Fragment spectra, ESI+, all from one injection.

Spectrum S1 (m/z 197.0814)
[55.0184 32] = C3H3O+
[71.0495 11] = C4H7O+
[93.0702 7] = C7H9+
[95.0855 21] = C7H11+
[97.0649 41] = C6H9O+
[99.0441 25] = C5H7O2+ (C5H6O2 lost)
[101.0234 11] = C4H5O3+ (C6H8O lost)
[105.0699 20] = C8H9+ (C2H4O4 lost)
[106.9921 13]
[107.0856 44] = C8H11+ (C2H2O4 lost)
[109.0285 8] = C6H5O2+ (C4H8O2 lost)
[109.0649 16] = C7H9O+ (C3H4O3 lost)
[123.0807 38] = C8H11O+ (C2H2O3 lost)
[125.0029 23]
[133.0652 19] = C9H9O+ (CH2O2 + H2O lost)
[135.0809 8] = C9H11O+ (CH2O3 lost)
[137.0600 9] = C8H9O2+ (C2H4O2 lost)
[151.0755 100] = C9H11O2+ (CH2O2 lost)
[152.0790 10]
[158.0030 18]
[174.9852 15]
[179.0705 33] = C10H11O3+ (H2O lost)
C10H13O4+; most likely C10H12O4 as [M+H]+. No structure assigned. (p = 0.85). RT 2.4 min.
Structure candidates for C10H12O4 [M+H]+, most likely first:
Cantharidin, CC12C(=O)OC(=O)C1(C)C1CCC2O1: 48%
4-(2,5-dimethylfuran-3-yl)-4-oxobutanoic acid, Cc1cc(C(=O)CCC(=O)O)c(C)o1: 5%
5-methyl-5-[(E)-(2-oxooxolan-3-ylidene)methyl]oxolan-2-one, CC1(C=C2CCOC2=O)CCC(=O)O1: 4%
none of these: 43%

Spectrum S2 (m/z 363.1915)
[55.0547 4] = C4H7+
[70.0654 51] = C4H8N+
[72.0810 4]
[86.0965 6] = C5H12N+
[90.9766 2]
[101.0598 11] = C5H9O2+
[112.0760 3]
[116.0707 4]
[120.0811 5] = C8H10N+
[160.0787 2]
[170.1177 100] = C9H16NO2+
[171.1210 8]
[248.1281 4] = C14H18NO3+
[263.1392 3]
[287.1025 2]
[345.1809 3]
[347.1239 4]
[363.1914 37] = C19H27N2O5+ (precursor)
C19H27N2O5+; most likely C19H26N2O5 as [M+H]+. No structure assigned. (p = 0.96). RT 2.4 min.

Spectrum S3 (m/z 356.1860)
[58.0656 27] = C3H8N+
[70.0654 14] = C4H8N+
[72.0811 55] = C4H10N+
[84.0809 6] = C5H10N+
[86.0601 7] = C4H8NO+
[86.0966 11] = C5H12N+
[88.0758 11] = C4H10NO+
[90.9766 3]
[91.8883 4]
[116.0711 3] = C5H10NO2+
[146.0815 3] = C6H12NO3+
[151.0585 4]
[164.0707 3] = C9H10NO2+
[214.1075 18] = C10H16NO4+
[232.1179 11]
[257.1176 3] = C16H17O3+ (C5H9NO lost)
[279.1019 6] = C18H15O3+ (C3H11NO lost)
[280.1094 9] = C18H16O3+•
[285.1121 5] = C17H17O4+ (C4H9N lost)
[296.1046 5]
[311.1280 6] = C19H19O4+ (C2H7N lost)
[356.1857 100] = C21H26NO4+ (precursor)
The ion is C21H26NO4+. (p = 0.97). RT 2.5 min.

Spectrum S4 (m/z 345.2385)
[55.0547 3]
[86.0965 31] = C5H12N+
[101.0598 13] = C5H9O2+
[112.0758 9] = C6H10NO+
[168.1384 36] = C10H18NO+
[169.1416 4]
[186.1492 100] = C10H20NO2+
[187.1445 3]
[187.1526 11]
[196.1336 13] = C11H18NO2+
[345.2383 32] = C17H33N2O5+ (precursor)
C17H33N2O5+; most likely C17H32N2O5 as [M+H]+. No structure assigned. (p = 0.92). RT 2.5 min.

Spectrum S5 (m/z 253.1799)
[67.0546 15] = C5H7+
[69.0702 18] = C5H9+
[81.0700 52] = C6H9+
[93.0700 21] = C7H9+
[95.0856 100] = C7H11+
[105.0701 17] = C8H9+
[107.0857 50] = C8H11+
[109.1013 72] = C8H13+
[119.0857 50] = C9H11+
[121.1015 15] = C9H13+
[123.1170 20] = C9H15+
[133.1015 27] = C10H13+
[135.1170 28] = C10H15+
[163.1483 15] = C12H19+ (C3H6O3 lost)
[173.1328 28] = C13H17+ (C2H8O3 lost)
[175.1486 32] = C13H19+ (C2H6O3 lost)
[191.1434 34] = C13H19O+ (C2H6O2 lost)
[199.1485 18] = C15H19+ (3 H2O lost)
[208.0972 25]
[217.1590 29] = C15H21O+ (2 H2O lost)
[223.1693 55] = C14H23O2+ (CH2O lost)
[235.1693 88] = C15H23O2+ (H2O lost)
C15H25O3+; most likely C15H24O3 as [M+H]+. No structure assigned. (p = 0.87). RT 2.5 min.

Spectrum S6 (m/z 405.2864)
[70.0655 9] = C4H8N+
[72.0811 6] = C4H10N+
[84.0810 8] = C5H10N+
[86.0965 26] = C5H12N+
[108.0812 13] = C7H10N+
[113.1075 7] = C6H13N2+
[126.0918 7] = C7H12NO+
[136.0761 4] = C8H10NO+
[168.1021 29] = C9H14NO2+
[173.1297 4] = C8H17N2O2+
[180.1021 32] = C10H14NO2+
[195.1136 15] = C10H15N2O2+
[195.1376 4] = C12H19O2+
[198.1030 5] = C12H12N3+
[262.1686 6] = C15H22N2O2+•
[263.1761 5] = C15H23N2O2+
[280.2027 12] = C15H26N3O2+
[300.0681 5]
[342.7789 5]
[350.6638 5]
[388.2594 10] = C22H34N3O3+ (NH3 lost)
[405.2860 100] = C22H37N4O3+ (precursor)
Tentative composition C22H37N4O3+. (p = 0.78). RT 2.6 min.

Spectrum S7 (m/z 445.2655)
[70.0655 5] = C4H8N+
[72.0811 16] = C4H10N+
[84.0811 3]
[86.0965 100] = C5H12N+
[87.0442 7] = C4H7O2+
[87.1000 4]
[89.0598 17] = C4H9O2+
[103.0391 23] = C4H7O3+
[127.0871 4]
[131.0708 3]
[133.0862 11] = C6H13O3+
[142.0868 3]
[169.0976 2]
[177.1123 2]
[185.1654 3]
[187.1081 55] = C8H15N2O3+
[188.1121 3]
[215.1028 36] = C9H15N2O4+
[216.1065 4]
[231.1705 38] = C11H23N2O3+
[232.1737 5]
[328.1866 8] = C15H26N3O5+
C20H37N4O7+; most likely C20H36N4O7 as [M+H]+. No structure assigned. (p = 0.98). RT 2.6 min.
Structure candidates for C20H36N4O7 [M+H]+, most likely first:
CC(C)CC(NC(=O)C(NC(=O)C(N)CC(=O)O)C(C)C)C(=O)NC(C(=O)O)C(C)C (in silico): 16%
CCC(C)C(NC(=O)C(NC(=O)C(N)CC(=O)O)C(C)C)C(=O)NC(C(=O)O)C(C)C (in silico): 3%
none of these: 81%

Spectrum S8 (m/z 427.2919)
[54.0059 2]
[66.0666 3]
[70.0654 78] = C4H8N+
[72.0810 25] = C4H10N+
[84.0809 3]
[86.0965 23] = C5H12N+
[116.0709 23] = C5H10NO2+
[120.0811 9] = C8H10N+
[129.1029 3]
[136.0760 3]
[143.9880 3]
[144.8447 3]
[164.0707 9] = C9H10NO2+
[168.1006 3]
[182.0820 9] = C9H12NO3+
[185.1650 15] = C10H21N2O+
[198.1131 4]
[213.1598 8] = C11H21N2O2+
[215.1391 100] = C10H19N2O3+
[216.1423 8]
[229.1555 5] = C11H21N2O3+
[368.8545 3]
C21H39N4O5+; most likely C21H38N4O5 as [M+H]+. No structure assigned. Class: Polypeptides. (p = 0.96). RT 2.6 min.
Structure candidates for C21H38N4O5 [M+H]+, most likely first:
CC(C)CC(NC(=O)C(N)C(C)C)C(=O)N1CCCC1C(=O)NC(C(=O)O)C(C)C: 15%
CCC(C)C(NC(=O)C(N)C(C)C)C(=O)N1CCCC1C(=O)NC(C(=O)O)C(C)C (in silico): 7%
none of these: 78%

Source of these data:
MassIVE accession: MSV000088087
